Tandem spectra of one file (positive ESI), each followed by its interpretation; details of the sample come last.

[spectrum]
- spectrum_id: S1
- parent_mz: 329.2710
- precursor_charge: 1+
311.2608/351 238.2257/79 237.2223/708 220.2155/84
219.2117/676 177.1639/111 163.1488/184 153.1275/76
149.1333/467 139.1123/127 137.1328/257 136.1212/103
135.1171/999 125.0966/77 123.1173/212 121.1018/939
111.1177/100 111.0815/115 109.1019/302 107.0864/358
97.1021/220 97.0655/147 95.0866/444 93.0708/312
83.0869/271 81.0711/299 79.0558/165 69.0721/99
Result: Likely formula C19H36O4 ([M+H]+, ion C19H37O4+). It comes off at 444 s.
Annotated peaks: 311.2608: C19H35O3+ loss of H2O; 237.2223: C16H29O+ loss of C3H8O3; 219.2117: C16H27+; 177.1639: C13H21+; 163.1488: C12H19+; 153.1275: C10H17O+; 149.1333: C11H17+; 139.1123: C9H15O+; 137.1328: C10H17+; 135.1171: C10H15+; 125.0966: C8H13O+; 123.1173: C9H15+; 121.1018: C9H13+; 111.1177: C8H15+; 111.0815: C7H11O+; 109.1019: C8H13+; 107.0864: C8H11+; 97.1021: C7H13+; 97.0655: C6H9O+; 95.0866: C7H11+; 93.0708: C7H9+; 83.0869: C6H11+; 81.0711: C6H9+; 79.0558: C6H7+

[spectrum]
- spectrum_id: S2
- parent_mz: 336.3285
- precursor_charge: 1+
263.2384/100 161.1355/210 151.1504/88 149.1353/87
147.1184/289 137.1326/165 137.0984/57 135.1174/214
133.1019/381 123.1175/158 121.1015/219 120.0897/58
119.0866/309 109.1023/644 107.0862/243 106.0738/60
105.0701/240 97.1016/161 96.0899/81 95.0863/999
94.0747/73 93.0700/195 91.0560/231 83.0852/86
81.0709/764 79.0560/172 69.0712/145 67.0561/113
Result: Ion formula C22H42NO+; adduct and structure open. It comes off at 451 s.
Annotated peaks: 263.2384: C18H31O+ loss of C4H11N; 147.1184: C11H15+; 137.1326: C10H17+; 135.1174: C10H15+; 133.1019: C10H13+; 123.1175: C9H15+; 121.1015: C9H13+; 119.0866: C9H11+; 109.1023: C8H13+; 107.0862: C8H11+; 105.0701: C8H9+; 97.1016: C7H13+; 95.0863: C7H11+; 93.0700: C7H9+; 83.0852: C6H11+; 81.0709: C6H9+; 69.0712: C5H9+

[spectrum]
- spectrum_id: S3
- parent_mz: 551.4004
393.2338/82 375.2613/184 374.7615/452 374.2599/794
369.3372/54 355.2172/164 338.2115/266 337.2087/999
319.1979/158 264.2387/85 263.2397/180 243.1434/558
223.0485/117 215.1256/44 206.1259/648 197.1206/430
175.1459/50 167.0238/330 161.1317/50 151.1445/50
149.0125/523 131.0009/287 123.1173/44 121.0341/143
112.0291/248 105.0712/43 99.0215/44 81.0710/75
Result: Unassigned. It comes off at 455 s.

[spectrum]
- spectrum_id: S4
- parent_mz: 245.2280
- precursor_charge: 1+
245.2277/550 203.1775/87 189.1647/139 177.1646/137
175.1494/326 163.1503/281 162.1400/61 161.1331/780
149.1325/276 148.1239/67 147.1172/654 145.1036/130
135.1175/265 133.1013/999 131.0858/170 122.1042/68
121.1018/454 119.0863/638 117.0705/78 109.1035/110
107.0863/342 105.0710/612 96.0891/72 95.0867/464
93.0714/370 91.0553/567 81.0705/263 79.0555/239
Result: Ion formula C18H29+; adduct and structure open. It comes off at 458 s.
Annotated peaks: 245.2277: C18H29+ precursor; 189.1647: C14H21+ loss of C4H8; 177.1646: C13H21+ loss of C5H8; 175.1494: C13H19+ loss of C5H10; 161.1331: C12H17+ loss of C6H12; 149.1325: C11H17+ loss of C7H12; 147.1172: C11H15+ loss of C7H14; 135.1175: C10H15+; 133.1013: C10H13+; 131.0858: C10H11+; 121.1018: C9H13+; 119.0863: C9H11+; 117.0705: C9H9+; 107.0863: C8H11+; 105.0710: C8H9+; 95.0867: C7H11+; 93.0714: C7H9+; 91.0553: C7H7+; 81.0705: C6H9+; 79.0555: C6H7+

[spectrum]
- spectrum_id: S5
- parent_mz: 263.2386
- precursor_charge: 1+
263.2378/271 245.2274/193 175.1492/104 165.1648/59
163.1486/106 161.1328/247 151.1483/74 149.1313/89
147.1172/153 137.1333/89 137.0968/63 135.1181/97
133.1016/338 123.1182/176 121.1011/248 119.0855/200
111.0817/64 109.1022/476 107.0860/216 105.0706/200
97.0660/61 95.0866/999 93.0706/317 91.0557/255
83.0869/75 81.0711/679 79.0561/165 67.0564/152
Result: Ion formula C18H31O+; adduct and structure open. Likely class: Fatty Acyls. It comes off at 459 s.
Annotated peaks: 263.2378: C18H31O+ precursor; 245.2274: C18H29+ loss of H2O; 175.1492: C13H19+ loss of C5H12O; 165.1648: C12H21+ loss of C6H10O; 163.1486: C12H19+; 161.1328: C12H17+; 151.1483: C11H19+; 147.1172: C11H15+; 137.1333: C10H17+; 137.0968: C9H13O+; 135.1181: C10H15+; 133.1016: C10H13+; 123.1182: C9H15+; 121.1011: C9H13+; 119.0855: C9H11+; 111.0817: C7H11O+; 109.1022: C8H13+; 107.0860: C8H11+; 105.0706: C8H9+; 97.0660: C6H9O+; 95.0866: C7H11+; 93.0706: C7H9+; 91.0557: C7H7+; 83.0869: C6H11+; 81.0711: C6H9+

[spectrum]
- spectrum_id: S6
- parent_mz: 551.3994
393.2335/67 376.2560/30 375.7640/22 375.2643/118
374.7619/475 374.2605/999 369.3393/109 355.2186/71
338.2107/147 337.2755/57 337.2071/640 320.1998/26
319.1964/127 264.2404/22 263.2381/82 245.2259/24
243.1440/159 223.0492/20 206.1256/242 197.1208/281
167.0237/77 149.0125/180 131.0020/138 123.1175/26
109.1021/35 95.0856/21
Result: No annotation. It comes off at 459 s.

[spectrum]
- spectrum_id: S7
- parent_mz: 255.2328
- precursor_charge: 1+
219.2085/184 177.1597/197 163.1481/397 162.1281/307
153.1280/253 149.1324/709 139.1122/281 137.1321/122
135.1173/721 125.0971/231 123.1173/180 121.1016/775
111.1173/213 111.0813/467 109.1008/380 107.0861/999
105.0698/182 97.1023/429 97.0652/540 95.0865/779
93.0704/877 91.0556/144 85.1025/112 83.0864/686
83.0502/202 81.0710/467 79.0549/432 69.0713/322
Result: Ion formula C16H31O2+; adduct and structure open. It comes off at 473 s.
Annotated peaks: 153.1280: C10H17O+; 139.1122: C9H15O+; 137.1321: C10H17+; 135.1173: C10H15+; 125.0971: C8H13O+; 123.1173: C9H15+; 121.1016: C9H13+; 111.1173: C8H15+; 111.0813: C7H11O+; 109.1008: C8H13+; 107.0861: C8H11+; 105.0698: C8H9+; 97.1023: C7H13+; 97.0652: C6H9O+; 95.0865: C7H11+; 93.0704: C7H9+; 91.0556: C7H7+; 85.1025: C6H13+; 83.0864: C6H11+; 83.0502: C5H7O+; 81.0710: C6H9+; 79.0549: C6H7+; 69.0713: C5H9+

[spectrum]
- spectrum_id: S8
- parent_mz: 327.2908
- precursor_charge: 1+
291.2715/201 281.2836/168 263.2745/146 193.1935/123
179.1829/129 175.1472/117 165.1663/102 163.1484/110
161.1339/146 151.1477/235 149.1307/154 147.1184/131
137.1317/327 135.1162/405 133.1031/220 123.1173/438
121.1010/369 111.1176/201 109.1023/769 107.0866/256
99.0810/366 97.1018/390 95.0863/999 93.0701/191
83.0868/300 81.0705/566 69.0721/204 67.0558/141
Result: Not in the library, but it fragments like FA 18:1 offset by +44.0262 = +C2H4O. (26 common, 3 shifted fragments) Formula C20H38O3, [M+H]+. The formula is firmer than the structure. It comes off at 474 s.
Annotated peaks: 291.2715: C20H35O+ loss of 2 H2O; 163.1484: C12H19+; 151.1477: C11H19+; 147.1184: C11H15+; 137.1317: C10H17+; 135.1162: C10H15+; 123.1173: C9H15+; 121.1010: C9H13+; 111.1176: C8H15+; 109.1023: C8H13+; 107.0866: C8H11+; 99.0810: C6H11O+; 97.1018: C7H13+; 95.0863: C7H11+; 93.0701: C7H9+; 83.0868: C6H11+; 81.0705: C6H9+; 67.0558: C5H7+

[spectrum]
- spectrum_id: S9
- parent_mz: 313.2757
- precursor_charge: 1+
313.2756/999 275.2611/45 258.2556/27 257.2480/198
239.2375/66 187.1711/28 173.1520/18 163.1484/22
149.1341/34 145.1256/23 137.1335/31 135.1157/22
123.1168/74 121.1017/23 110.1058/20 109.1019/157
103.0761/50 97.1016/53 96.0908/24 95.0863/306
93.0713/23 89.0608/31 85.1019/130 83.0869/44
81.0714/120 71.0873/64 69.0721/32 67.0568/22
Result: Ion formula C19H37O3+; adduct and structure open. It comes off at 476 s.
Annotated peaks: 313.2756: C19H37O3+ precursor; 275.2611: C16H35O3+ loss of C3H2; 257.2480: C16H33O2+ loss of C3H4O; 239.2375: C16H31O+ loss of C3H6O2; 187.1711: C11H23O2+; 163.1484: C12H19+; 149.1341: C11H17+; 137.1335: C10H17+; 123.1168: C9H15+; 121.1017: C9H13+; 109.1019: C8H13+; 103.0761: C5H11O2+; 97.1016: C7H13+; 95.0863: C7H11+; 93.0713: C7H9+; 85.1019: C6H13+; 83.0869: C6H11+; 81.0714: C6H9+

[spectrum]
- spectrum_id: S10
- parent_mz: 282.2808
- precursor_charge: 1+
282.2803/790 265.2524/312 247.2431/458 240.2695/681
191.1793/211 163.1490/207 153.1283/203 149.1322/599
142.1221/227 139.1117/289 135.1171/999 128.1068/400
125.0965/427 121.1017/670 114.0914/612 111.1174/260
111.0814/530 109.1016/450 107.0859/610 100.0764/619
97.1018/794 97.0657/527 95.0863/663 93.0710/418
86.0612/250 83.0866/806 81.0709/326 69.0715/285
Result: Ion formula C18H36NO+; adduct and structure open. It comes off at 477 s.
Annotated peaks: 282.2803: C18H36NO+ precursor; 265.2524: C18H33O+ loss of NH3; 247.2431: C18H31+ loss of H2O + NH3; 240.2695: C16H34N+ loss of C2H2O; 153.1283: C10H17O+; 149.1322: C11H17+; 142.1221: C8H16NO+; 139.1117: C9H15O+; 135.1171: C10H15+; 128.1068: C7H14NO+; 125.0965: C8H13O+; 121.1017: C9H13+; 114.0914: C6H12NO+; 111.1174: C8H15+; 111.0814: C7H11O+; 109.1016: C8H13+; 107.0859: C8H11+; 100.0764: C5H10NO+; 97.1018: C7H13+; 97.0657: C6H9O+; 95.0863: C7H11+; 93.0710: C7H9+; 86.0612: C4H8NO+; 83.0866: C6H11+; 81.0709: C6H9+; 69.0715: C5H9+

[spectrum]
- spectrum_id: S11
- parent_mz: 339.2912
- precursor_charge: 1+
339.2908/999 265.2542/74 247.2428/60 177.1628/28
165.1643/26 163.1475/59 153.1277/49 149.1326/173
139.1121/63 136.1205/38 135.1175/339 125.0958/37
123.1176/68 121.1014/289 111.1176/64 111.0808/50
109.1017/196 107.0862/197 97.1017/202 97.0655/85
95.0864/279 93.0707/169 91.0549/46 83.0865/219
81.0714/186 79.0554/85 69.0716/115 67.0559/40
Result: Ion formula C21H39O3+; adduct and structure open. It comes off at 479 s.
Annotated peaks: 339.2908: C21H39O3+ precursor; 265.2542: C18H33O+ loss of C3H6O2; 247.2428: C18H31+ loss of C3H8O3; 177.1628: C13H21+; 165.1643: C12H21+; 163.1475: C12H19+; 153.1277: C10H17O+; 149.1326: C11H17+; 139.1121: C9H15O+; 135.1175: C10H15+; 125.0958: C8H13O+; 123.1176: C9H15+; 121.1014: C9H13+; 111.1176: C8H15+; 111.0808: C7H11O+; 109.1017: C8H13+; 107.0862: C8H11+; 97.1017: C7H13+; 97.0655: C6H9O+; 95.0864: C7H11+; 93.0707: C7H9+; 91.0549: C7H7+; 83.0865: C6H11+; 81.0714: C6H9+; 79.0554: C6H7+

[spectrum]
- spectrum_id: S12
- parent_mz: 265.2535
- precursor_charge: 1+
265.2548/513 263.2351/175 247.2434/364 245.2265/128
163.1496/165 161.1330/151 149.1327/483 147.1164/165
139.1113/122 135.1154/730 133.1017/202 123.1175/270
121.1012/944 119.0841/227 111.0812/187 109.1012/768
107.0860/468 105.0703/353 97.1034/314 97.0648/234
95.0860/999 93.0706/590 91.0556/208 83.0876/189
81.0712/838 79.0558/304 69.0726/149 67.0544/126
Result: Ion formula C18H33O+; adduct and structure open. It comes off at 484 s.
Annotated peaks: 265.2548: C18H33O+ precursor; 247.2434: C18H31+ loss of H2O; 163.1496: C12H19+; 149.1327: C11H17+; 139.1113: C9H15O+; 133.1017: C10H13+; 123.1175: C9H15+; 121.1012: C9H13+; 111.0812: C7H11O+; 109.1012: C8H13+; 107.0860: C8H11+; 105.0703: C8H9+; 97.0648: C6H9O+; 95.0860: C7H11+; 93.0706: C7H9+; 91.0556: C7H7+; 81.0712: C6H9+; 79.0558: C6H7+; 67.0544: C5H7+

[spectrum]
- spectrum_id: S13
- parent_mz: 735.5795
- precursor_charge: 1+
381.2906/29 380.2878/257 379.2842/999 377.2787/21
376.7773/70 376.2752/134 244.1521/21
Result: Ion formula C42H80NaO8+; adduct and structure open. Likely class: Glycerolipids. It comes off at 486 s.

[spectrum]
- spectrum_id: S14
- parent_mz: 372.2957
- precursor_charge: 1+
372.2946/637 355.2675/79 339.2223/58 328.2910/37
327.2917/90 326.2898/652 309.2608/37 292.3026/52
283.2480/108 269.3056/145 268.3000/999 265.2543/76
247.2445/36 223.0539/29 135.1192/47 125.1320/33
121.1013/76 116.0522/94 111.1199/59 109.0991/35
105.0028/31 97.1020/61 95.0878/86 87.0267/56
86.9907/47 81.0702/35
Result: Likely formula C21H41NO2S ([M+H]+, ion C21H42NO2S+). It comes off at 491 s.
Annotated peaks: 372.2946: C21H42NO2S+ precursor; 355.2675: C21H39O2S+ loss of NH3; 326.2898: C20H40NS+ loss of CH2O2; 292.3026: C20H38N+ loss of CH4O2S; 283.2480: C18H35S+ loss of C3H7NO2; 268.3000: C18H38N+; 265.2543: C18H33O+; 121.1013: C9H13+; 116.0522: C5H10NS+; 97.1020: C7H13+; 87.0267: C4H7S+; 86.9907: C3H3OS+
Chance of each structure for C21H41NO2S [M+H]+: CCCCCCCCCCCCCCCCCC1NC(C(=O)O)CS1 (in silico) 22%; none of these 78%

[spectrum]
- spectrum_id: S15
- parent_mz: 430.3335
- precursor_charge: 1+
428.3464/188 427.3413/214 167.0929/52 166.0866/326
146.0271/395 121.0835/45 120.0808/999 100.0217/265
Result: Ion formula C27H44NO3+; adduct and structure open. It comes off at 509 s.
Annotated peaks: 166.0866: C9H12NO2+

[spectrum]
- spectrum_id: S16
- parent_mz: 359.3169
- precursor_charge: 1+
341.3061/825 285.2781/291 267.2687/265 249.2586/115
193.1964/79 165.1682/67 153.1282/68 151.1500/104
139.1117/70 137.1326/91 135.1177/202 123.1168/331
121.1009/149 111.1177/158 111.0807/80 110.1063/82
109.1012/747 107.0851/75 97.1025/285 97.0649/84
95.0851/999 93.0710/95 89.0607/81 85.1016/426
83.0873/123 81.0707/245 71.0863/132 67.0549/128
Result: C21H42O4, [M+H]+: MG 18:0 or an isomer (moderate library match). It comes off at 512 s.
Annotated peaks: 341.3061: C21H41O3+ loss of H2O; 285.2781: C18H37O2+ loss of C3H6O2; 267.2687: C18H35O+ loss of C3H8O3; 249.2586: C18H33+; 151.1500: C11H19+; 137.1326: C10H17+; 135.1177: C10H15+; 123.1168: C9H15+; 121.1009: C9H13+; 111.1177: C8H15+; 109.1012: C8H13+; 107.0851: C8H11+; 97.1025: C7H13+; 95.0851: C7H11+; 85.1016: C6H13+; 81.0707: C6H9+; 71.0863: C5H11+; 67.0549: C5H7+

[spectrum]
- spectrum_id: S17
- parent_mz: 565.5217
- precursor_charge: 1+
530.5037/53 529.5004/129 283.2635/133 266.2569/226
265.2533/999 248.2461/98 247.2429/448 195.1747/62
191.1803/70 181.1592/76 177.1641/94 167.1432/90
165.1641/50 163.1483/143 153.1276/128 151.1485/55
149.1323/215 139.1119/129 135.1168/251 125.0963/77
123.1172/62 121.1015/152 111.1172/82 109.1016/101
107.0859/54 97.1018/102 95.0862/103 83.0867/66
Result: Ion formula C36H69O4+; adduct and structure open. It comes off at 512 s.
Annotated peaks: 529.5004: C36H65O2+ loss of 2 H2O; 283.2635: C18H35O2+; 265.2533: C18H33O+; 247.2429: C18H31+; 195.1747: C13H23O+; 191.1803: C14H23+; 181.1592: C12H21O+; 177.1641: C13H21+; 167.1432: C11H19O+; 165.1641: C12H21+; 163.1483: C12H19+; 153.1276: C10H17O+; 151.1485: C11H19+; 149.1323: C11H17+; 139.1119: C9H15O+; 135.1168: C10H15+; 125.0963: C8H13O+; 123.1172: C9H15+; 121.1015: C9H13+; 111.1172: C8H15+; 109.1016: C8H13+; 107.0859: C8H11+; 97.1018: C7H13+; 95.0862: C7H11+; 83.0867: C6H11+

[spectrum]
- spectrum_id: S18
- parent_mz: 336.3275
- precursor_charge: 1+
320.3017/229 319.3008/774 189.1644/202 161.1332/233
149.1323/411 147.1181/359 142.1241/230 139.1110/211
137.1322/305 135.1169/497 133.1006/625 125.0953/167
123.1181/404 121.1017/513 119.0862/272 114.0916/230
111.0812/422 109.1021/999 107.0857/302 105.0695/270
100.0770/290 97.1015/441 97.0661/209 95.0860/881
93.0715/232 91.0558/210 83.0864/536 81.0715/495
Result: Likely formula C22H41NO ([M+H]+, ion C22H42NO+). It comes off at 525 s.
Annotated peaks: 319.3008: C22H39O+ loss of NH3; 161.1332: C12H17+; 149.1323: C11H17+; 147.1181: C11H15+; 142.1241: C8H16NO+; 139.1110: C9H15O+; 137.1322: C10H17+; 135.1169: C10H15+; 133.1006: C10H13+; 125.0953: C8H13O+; 123.1181: C9H15+; 121.1017: C9H13+; 119.0862: C9H11+; 114.0916: C6H12NO+; 111.0812: C7H11O+; 109.1021: C8H13+; 107.0857: C8H11+; 105.0695: C8H9+; 100.0770: C5H10NO+; 97.1015: C7H13+; 97.0661: C6H9O+; 95.0860: C7H11+; 93.0715: C7H9+; 91.0558: C7H7+; 83.0864: C6H11+; 81.0715: C6H9+

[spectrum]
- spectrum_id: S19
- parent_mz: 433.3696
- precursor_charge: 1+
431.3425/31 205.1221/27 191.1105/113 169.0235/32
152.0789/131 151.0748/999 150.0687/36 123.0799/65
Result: Likely formula C28H48O3 ([M+H]+, ion C28H49O3+). Likely class: Prenol lipids. It comes off at 527 s.
Annotated peaks: 151.0748: C9H11O2+; 123.0799: C8H11O+
Chance of each structure for C28H48O3 [M+H]+: 13'-Hydroxy-gamma-tocopherol, Cc1c(O)cc2c(c1C)OC(C)(CCCC(C)CCCC(C)CCCC(C)CO)CC2 30%; Cc1cc(O)c(C)c2c1OC(C)(CCCC(C)CCCC(C)CCCC(C)CO)CC2 (in silico) 4%; none of these 66%

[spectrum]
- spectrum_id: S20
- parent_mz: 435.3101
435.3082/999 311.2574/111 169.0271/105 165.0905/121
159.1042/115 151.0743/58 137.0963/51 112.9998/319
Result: No annotation. It comes off at 530 s.

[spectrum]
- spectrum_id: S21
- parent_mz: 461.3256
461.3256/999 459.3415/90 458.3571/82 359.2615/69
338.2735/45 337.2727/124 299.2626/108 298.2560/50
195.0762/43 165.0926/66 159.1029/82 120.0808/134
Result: No annotation. It comes off at 538 s.

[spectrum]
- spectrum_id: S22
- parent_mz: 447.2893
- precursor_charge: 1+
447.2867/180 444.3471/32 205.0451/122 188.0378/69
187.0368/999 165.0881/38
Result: Likely formula C28H40O3 ([M+Na]+, ion C28H40NaO3+). It comes off at 562 s.
Annotated peaks: 447.2867: C28H40NaO3+ precursor; 187.0368: C9H8NaO3+

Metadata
Organism or sample type: Mus musculus
MS platform: impact
Study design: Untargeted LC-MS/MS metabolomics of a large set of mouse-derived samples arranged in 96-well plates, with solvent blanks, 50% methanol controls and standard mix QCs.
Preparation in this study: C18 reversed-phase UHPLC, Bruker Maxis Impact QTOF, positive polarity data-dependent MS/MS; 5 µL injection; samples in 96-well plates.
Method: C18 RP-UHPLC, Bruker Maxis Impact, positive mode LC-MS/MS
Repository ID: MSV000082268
